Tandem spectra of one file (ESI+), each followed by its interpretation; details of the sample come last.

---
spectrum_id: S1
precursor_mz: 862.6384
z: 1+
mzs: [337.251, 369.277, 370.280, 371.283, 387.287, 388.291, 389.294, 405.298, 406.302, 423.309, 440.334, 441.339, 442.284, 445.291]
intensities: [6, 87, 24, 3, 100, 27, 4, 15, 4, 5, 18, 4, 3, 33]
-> The ion is C50H88NO10+. This ion alone may not settle the call. (p = 0.92). Observed at 337 s.

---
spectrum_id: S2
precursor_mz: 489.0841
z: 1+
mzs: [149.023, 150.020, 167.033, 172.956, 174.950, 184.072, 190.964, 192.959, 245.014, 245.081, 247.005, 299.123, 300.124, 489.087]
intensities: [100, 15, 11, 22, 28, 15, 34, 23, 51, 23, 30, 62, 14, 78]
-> Peaks explained: 299.123 C16H20NaO4+, 172.956 C7H3Cl2O+, 149.023 C8H5O3+. Likely formula C23H24Cl2O6 ([M+Na]+, ion C23H24Cl2NaO6+). (p = 0.96). Observed at 426 s.

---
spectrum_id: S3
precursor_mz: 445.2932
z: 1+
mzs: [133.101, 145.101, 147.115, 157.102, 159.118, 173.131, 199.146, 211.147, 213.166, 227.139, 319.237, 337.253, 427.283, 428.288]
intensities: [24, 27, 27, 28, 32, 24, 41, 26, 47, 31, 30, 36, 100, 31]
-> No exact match. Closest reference: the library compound, COC(=O)CCC(C)C1CCC2(O)C3C(O)CC4CC(O)CCC4(C)C3CCC12C ([M+H-2H2O]+ 387.2894), shifted by +58.0055 (+C2H2O2). Ion formula C27H41O5+. The link is tentative. Observed at 315 s.

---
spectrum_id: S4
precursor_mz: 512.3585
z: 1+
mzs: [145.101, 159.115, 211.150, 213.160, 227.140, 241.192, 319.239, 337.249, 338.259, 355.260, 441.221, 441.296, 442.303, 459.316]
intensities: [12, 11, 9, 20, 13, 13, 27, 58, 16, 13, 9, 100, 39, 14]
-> The ion is C28H50NO7+. Likely class: Steroids and steroid derivatives. (p = 1.00). Observed at 323 s.

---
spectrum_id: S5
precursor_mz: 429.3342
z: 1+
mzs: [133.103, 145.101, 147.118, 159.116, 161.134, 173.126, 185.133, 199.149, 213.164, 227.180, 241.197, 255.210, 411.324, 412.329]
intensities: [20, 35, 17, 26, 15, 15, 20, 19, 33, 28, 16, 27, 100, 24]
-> Main product ions: 411.324 C28H43O2+, 255.210 C19H27+, 227.180 C17H23+, 213.164 C16H21+, 159.116 C12H15+, 145.101 C11H13+. Level 3: related to the [M+H-2H2O]+ ion of trihydroxycholestanoic acid, CC(CCCC(C)C1CCC2C3C(O)CC4CC(O)CCC4(C)C3CC(O)C12C)C(=O)O, with +CH2 (+14.0157 Da). That gives C28H45O3+. Suggests one more CH2 (methylated form or homolog). Treat the relationship as a lead only. Observed at 390 s.

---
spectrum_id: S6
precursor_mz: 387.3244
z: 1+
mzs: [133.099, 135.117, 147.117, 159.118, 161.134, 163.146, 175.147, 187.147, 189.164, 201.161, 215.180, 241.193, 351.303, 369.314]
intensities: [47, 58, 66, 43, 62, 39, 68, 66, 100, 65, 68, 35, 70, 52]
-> Fragment formulas: 351.303 C26H39+, 189.164 C14H21+. The ion is C26H43O2+. Likely class: Steroids and steroid derivatives. (p = 1.00). Observed at 394 s.
Chance of each structure: 8% CC(O)C(O)CCC(C)C1CCC2C3C(O)CC4CC(O)CCC4(C)C3CCC12C as [M+H-2H2O]+ (in silico) | 4% CCC(=O)CCC(C)C1CCC2C3CC=C4CC(O)CCC4(C)C3CCC12C as [M+H]+ | 4% CC(CCC(O)CCO)C1CCC2C3C(O)CC4CC(O)CCC4(C)C3CCC12C as [M+H-2H2O]+ (in silico) | 3% CC(=O)CCCC(C)C1CCC2C3CC=C4CC(O)CCC4(C)C3CCC12C as [M+H]+ | 81% other

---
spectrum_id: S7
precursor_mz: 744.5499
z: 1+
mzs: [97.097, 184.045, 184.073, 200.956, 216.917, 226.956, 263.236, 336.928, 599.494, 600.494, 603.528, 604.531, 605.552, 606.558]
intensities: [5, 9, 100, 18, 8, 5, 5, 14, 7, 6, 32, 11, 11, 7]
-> Assigned ions: 605.552 C39H73O4+, 263.236 C18H31O+. The ion is C41H79NO8P+. Likely class: Glycerophospholipids. (p = 0.94). Observed at 549 s.

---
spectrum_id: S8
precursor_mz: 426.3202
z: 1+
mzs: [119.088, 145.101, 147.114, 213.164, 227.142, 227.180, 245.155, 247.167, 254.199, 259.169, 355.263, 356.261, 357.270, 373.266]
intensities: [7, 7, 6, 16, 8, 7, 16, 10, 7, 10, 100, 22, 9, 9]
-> Main product ions: 356.261 C23H34NO2+, 355.263 C24H35O2+. The ion is C24H44NO5+. Likely class: Steroids and steroid derivatives. (p = 1.00). Observed at 300 s.

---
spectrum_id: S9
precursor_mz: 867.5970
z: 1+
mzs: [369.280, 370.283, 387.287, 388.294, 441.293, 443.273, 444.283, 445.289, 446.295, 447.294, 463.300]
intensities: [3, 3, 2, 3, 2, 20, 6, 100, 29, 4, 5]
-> The ion is C50H84NaO10+. (p = 1.00). Observed at 340 s.

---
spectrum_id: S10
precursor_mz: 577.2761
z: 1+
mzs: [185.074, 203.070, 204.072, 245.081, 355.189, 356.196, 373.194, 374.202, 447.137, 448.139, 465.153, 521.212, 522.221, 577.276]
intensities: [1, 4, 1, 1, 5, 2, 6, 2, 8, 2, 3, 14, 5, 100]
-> Main product ions: 521.212 C28H34NaO8+, 465.153 C24H26NaO8+, 447.137 C24H24NaO7+, 373.194 C29H25+. Likely formula C32H42O8 ([M+Na]+, ion C32H42NaO8+). (p = 0.91). Observed at 461 s.

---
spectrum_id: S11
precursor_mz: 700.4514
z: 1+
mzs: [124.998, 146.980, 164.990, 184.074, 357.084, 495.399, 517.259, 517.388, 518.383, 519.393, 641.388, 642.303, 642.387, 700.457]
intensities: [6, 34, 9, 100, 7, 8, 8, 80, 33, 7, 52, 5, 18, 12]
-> The ion is C35H68NNaO9P+. Likely class: Glycerophospholipids. (p = 0.98). Observed at 436 s.

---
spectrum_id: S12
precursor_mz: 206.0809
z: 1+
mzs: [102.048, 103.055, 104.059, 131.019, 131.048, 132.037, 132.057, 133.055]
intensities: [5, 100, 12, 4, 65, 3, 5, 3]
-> The ion is C11H12NO3+. Likely class: Cinnamic acids and derivatives. (p = 0.92). Observed at 196 s.

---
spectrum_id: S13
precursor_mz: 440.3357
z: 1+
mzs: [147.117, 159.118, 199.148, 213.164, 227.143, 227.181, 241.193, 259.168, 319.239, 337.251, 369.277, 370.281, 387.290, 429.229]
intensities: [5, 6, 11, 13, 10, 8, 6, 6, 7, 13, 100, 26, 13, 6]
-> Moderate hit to Cholic Acid, Methyl Ester, COC(=O)CCC(C)C1CCC2C3C(O)CC4CC(O)CCC4(C)C3CC(O)C12C; C25H42O5 as [M+NH4]+. The formula is firmer than the structure. Belongs to Lipids and lipid-like molecules > Steroids and steroid derivatives. Observed at 337 s.

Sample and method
Source given for the study: animalia
Instrument: maXis
Preparation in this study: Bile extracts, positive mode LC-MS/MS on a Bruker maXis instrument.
Sample metadata: material: bile; method: positive mode LC-MS/MS, maXis
Title: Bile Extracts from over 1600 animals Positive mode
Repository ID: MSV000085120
